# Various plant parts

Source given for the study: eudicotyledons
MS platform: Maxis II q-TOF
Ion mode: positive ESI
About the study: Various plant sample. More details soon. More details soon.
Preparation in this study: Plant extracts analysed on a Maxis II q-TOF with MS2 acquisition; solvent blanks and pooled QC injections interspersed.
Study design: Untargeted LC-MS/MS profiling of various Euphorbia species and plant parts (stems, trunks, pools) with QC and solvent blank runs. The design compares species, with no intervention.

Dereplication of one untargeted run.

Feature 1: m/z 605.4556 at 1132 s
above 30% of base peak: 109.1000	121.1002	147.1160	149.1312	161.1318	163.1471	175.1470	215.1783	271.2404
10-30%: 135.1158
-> Ion formula probably C40H61O4+. Confidence 0.78.
Peak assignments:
  109.1000: C8H13+
  163.1471: C12H19+
  215.1783: C16H23+
  271.2404: C20H31+

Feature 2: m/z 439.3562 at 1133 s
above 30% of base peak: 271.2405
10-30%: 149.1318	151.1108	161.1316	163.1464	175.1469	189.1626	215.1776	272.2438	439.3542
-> Ion formula C30H47O2+; adduct and structure open. Confidence 1.00.
Peak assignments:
  151.1108: C10H15O+
  189.1626: C14H21+
  271.2405: C20H31+
  439.3542: C30H47O2+ precursor

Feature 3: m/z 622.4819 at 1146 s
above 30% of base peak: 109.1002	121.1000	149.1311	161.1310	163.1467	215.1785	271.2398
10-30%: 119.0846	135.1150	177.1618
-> Likely formula C40H60O4 ([M+NH4]+, ion C40H64NO4+). Confidence 0.96.
Peak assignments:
  109.1002: C8H13+
  119.0846: C9H11+
  163.1467: C12H19+
  215.1785: C16H23+
  271.2398: C20H31+
